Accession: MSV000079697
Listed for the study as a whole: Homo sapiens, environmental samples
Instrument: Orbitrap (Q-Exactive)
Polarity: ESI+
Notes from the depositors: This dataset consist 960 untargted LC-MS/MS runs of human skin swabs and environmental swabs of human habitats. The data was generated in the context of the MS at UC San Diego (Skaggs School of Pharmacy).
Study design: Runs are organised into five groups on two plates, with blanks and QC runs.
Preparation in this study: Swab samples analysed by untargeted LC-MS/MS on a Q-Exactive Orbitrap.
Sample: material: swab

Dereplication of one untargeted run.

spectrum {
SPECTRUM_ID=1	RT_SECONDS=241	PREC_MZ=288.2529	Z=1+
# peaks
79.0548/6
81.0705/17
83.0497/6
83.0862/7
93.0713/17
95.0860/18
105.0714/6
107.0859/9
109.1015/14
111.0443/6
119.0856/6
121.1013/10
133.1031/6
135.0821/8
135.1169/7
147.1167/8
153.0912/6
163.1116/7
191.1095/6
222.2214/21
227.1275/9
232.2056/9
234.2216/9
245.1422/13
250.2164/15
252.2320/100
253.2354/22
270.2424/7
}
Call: Likely formula C16H33NO3 ([M+H]+, ion C16H34NO3+). (p = 0.90).
Peak assignments: 79.0548 C6H7+ | 81.0705 C6H9+ | 83.0497 C5H7O+ | 83.0862 C6H11+ | 95.0860 C7H11+ | 107.0859 C8H11+ | 109.1015 C8H13+ | 111.0443 C6H7O2+ | 119.0856 C9H11+ | 121.1013 C9H13+ | 135.1169 C10H15+ | 147.1167 C11H15+ | 153.0912 C9H13O2+ | 222.2214 C15H28N+ loss of CH6O3 | 234.2216 C16H28N+ loss of 3 H2O | 252.2320 C16H30NO+ loss of 2 H2O | 270.2424 C16H32NO2+ loss of H2O

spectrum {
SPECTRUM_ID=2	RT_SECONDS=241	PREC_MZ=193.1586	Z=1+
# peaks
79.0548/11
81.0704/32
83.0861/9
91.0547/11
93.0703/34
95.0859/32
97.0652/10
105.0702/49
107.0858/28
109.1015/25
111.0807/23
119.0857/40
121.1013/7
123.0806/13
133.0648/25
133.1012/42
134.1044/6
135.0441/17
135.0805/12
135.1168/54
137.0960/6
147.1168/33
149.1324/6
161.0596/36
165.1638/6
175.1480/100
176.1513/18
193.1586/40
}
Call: Likely formula C13H20O ([M+H]+, ion C13H21O+). (p = 1.00).
Peak assignments: 79.0548 C6H7+ | 81.0704 C6H9+ | 83.0861 C6H11+ | 91.0547 C7H7+ | 93.0703 C7H9+ | 95.0859 C7H11+ loss of C6H10O | 97.0652 C6H9O+ loss of C7H12 | 105.0702 C8H9+ loss of C5H12O | 107.0858 C8H11+ loss of C5H10O | 109.1015 C8H13+ loss of C5H8O | 111.0807 C7H11O+ loss of C6H10 | 119.0857 C9H11+ loss of C4H10O | 121.1013 C9H13+ loss of C4H8O | 123.0806 C8H11O+ loss of C5H10 | 133.1012 C10H13+ loss of C3H8O | 135.0805 C9H11O+ loss of C4H10 | 135.1168 C10H15+ loss of C3H6O | 137.0960 C9H13O+ loss of C4H8 | 147.1168 C11H15+ loss of C2H6O | 149.1324 C11H17+ loss of C2H4O | 165.1638 C12H21+ loss of CO | 175.1480 C13H19+ loss of H2O | 193.1586 C13H21O+ (precursor)
Structure candidates for C13H20O [M+H]+, most likely first: Ionone, CC(=O)C=CC1C(C)=CCCC1(C)C 0.39 | 6-cyclohexylhepta-3,5-dien-2-one, CC(=O)C=CC=C(C)C1CCCCC1 0.05 | 5-methyl-9-methylideneundeca-5,10-dien-2-one, C=CC(=C)CCC=C(C)CCC(C)=O 0.04 | something else 0.52

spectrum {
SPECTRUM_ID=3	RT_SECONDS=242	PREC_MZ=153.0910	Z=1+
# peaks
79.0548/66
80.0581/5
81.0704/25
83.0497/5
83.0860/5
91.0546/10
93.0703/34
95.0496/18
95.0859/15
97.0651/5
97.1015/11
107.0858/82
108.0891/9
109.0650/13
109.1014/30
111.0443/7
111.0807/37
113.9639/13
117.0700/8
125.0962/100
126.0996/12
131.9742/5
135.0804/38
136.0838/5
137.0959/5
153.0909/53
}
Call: The ion is C9H13O2+. May be an in-source fragment. (p = 1.00).
Peak assignments: 79.0548 C6H7+ loss of C3H6O2 | 81.0704 C6H9+ loss of C3H4O2 | 83.0497 C5H7O+ loss of C4H6O | 83.0860 C6H11+ loss of C3H2O2 | 91.0546 C7H7+ loss of C2H6O2 | 93.0703 C7H9+ loss of C2H4O2 | 95.0496 C6H7O+ loss of C3H6O | 95.0859 C7H11+ loss of C2H2O2 | 97.0651 C6H9O+ loss of C3H4O | 97.1015 C7H13+ loss of C2O2 | 107.0858 C8H11+ loss of CH2O2 | 109.0650 C7H9O+ loss of C2H4O | 109.1014 C8H13+ loss of CO2 | 111.0443 C6H7O2+ loss of C3H6 | 111.0807 C7H11O+ loss of C2H2O | 117.0700 C9H9+ loss of 2 H2O | 125.0962 C8H13O+ loss of CO | 135.0804 C9H11O+ loss of H2O | 153.0909 C9H13O2+ (precursor)

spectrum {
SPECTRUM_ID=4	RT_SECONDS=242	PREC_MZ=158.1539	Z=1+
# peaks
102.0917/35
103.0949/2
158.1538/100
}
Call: Likely formula C9H19NO ([M+H]+, ion C9H20NO+). (p = 0.99).
Peak assignments: 102.0917 C5H12NO+ loss of C4H8 | 158.1538 C9H20NO+ (precursor)
Structure candidates for C9H19NO [M+H]+, most likely first: N-(2-methylpropyl)pentanamide, CCCCC(=O)NCC(C)C 0.06 | N,N-dibutylformamide, CCCCN(C=O)CCCC 0.03 | 3-methyl-N-(2-methylpropyl)butanamide, CC(C)CNC(=O)CC(C)C 0.03 | something else 0.88

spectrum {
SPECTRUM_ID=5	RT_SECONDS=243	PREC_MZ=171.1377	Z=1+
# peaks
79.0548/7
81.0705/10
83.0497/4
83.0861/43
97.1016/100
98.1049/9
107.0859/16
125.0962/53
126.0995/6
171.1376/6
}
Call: The ion is C10H19O2+. May be an in-source fragment. (p = 1.00).
Peak assignments: 79.0548 C6H7+ loss of C4H12O2 | 81.0705 C6H9+ loss of C4H10O2 | 83.0497 C5H7O+ loss of C5H12O | 83.0861 C6H11+ loss of C4H8O2 | 97.1016 C7H13+ loss of C3H6O2 | 107.0859 C8H11+ loss of C2H8O2 | 125.0962 C8H13O+ loss of C2H6O | 171.1376 C10H19O2+ (precursor)

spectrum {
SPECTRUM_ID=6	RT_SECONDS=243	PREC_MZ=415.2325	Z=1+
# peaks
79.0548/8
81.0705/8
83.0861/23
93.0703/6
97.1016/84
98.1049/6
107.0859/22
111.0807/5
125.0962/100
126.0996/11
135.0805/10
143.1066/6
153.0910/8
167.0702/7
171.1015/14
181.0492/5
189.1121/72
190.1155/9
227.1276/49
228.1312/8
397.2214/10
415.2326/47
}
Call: The ion is C21H35O8+. (p = 0.94).
Peak assignments: 79.0548 C6H7+ | 81.0705 C6H9+ | 83.0861 C6H11+ | 93.0703 C7H9+ | 97.1016 C7H13+ | 107.0859 C8H11+ | 111.0807 C7H11O+ | 125.0962 C8H13O+ | 135.0805 C9H11O+ | 143.1066 C8H15O2+ | 153.0910 C9H13O2+ | 167.0702 C9H11O3+ | 171.1015 C9H15O3+ | 181.0492 C9H9O4+ | 189.1121 C9H17O4+ | 227.1276 C12H19O4+ | 397.2214 C21H33O7+ loss of H2O | 415.2326 C21H35O8+ (precursor)

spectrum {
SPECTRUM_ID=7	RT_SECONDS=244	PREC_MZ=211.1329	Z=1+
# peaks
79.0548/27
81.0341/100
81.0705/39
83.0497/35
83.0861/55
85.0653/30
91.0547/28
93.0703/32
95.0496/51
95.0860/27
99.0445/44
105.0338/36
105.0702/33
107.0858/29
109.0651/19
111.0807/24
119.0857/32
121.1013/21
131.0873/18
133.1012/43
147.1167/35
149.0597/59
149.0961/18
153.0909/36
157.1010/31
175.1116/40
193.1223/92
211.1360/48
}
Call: Likely formula C12H18O3 ([M+H]+, ion C12H19O3+). (p = 0.94).
Peak assignments: 79.0548 C6H7+ | 81.0341 C5H5O+ | 81.0705 C6H9+ | 83.0497 C5H7O+ | 83.0861 C6H11+ | 85.0653 C5H9O+ | 91.0547 C7H7+ | 93.0703 C7H9+ | 95.0496 C6H7O+ | 95.0860 C7H11+ | 99.0445 C5H7O2+ | 105.0338 C7H5O+ | 105.0702 C8H9+ | 107.0858 C8H11+ | 109.0651 C7H9O+ | 111.0807 C7H11O+ | 119.0857 C9H11+ loss of C3H8O3 | 121.1013 C9H13+ loss of C3H6O3 | 133.1012 C10H13+ loss of C2H6O3 | 147.1167 C11H15+ loss of CH2O2 + H2O | 149.0597 C9H9O2+ loss of C3H10O | 149.0961 C10H13O+ loss of C2H6O2 | 153.0909 C9H13O2+ loss of C3H6O | 157.1010 C12H13+ loss of 3 H2O | 175.1116 C12H15O+ loss of 2 H2O | 193.1223 C12H17O2+ loss of H2O

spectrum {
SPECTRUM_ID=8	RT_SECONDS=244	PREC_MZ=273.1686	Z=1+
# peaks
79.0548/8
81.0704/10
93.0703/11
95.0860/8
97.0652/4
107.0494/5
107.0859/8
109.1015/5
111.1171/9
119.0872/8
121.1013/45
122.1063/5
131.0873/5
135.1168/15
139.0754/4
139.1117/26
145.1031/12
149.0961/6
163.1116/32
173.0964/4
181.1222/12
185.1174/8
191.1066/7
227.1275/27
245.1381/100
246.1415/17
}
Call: Likely formula C14H24O5 ([M+H]+, ion C14H25O5+). (p = 0.97).
Peak assignments: 79.0548 C6H7+ | 81.0704 C6H9+ | 93.0703 C7H9+ | 95.0860 C7H11+ | 97.0652 C6H9O+ | 107.0494 C7H7O+ | 107.0859 C8H11+ | 109.1015 C8H13+ | 111.1171 C8H15+ | 121.1013 C9H13+ | 135.1168 C10H15+ | 139.0754 C8H11O2+ | 139.1117 C9H15O+ | 149.0961 C10H13O+ | 163.1116 C11H15O+ | 173.0964 C12H13O+ | 181.1222 C11H17O2+ loss of C3H8O3 | 185.1174 C10H17O3+ loss of C4H8O2 | 191.1066 C12H15O2+ loss of C2H10O3 | 227.1275 C12H19O4+ loss of C2H6O | 245.1381 C12H21O5+ loss of C2H4
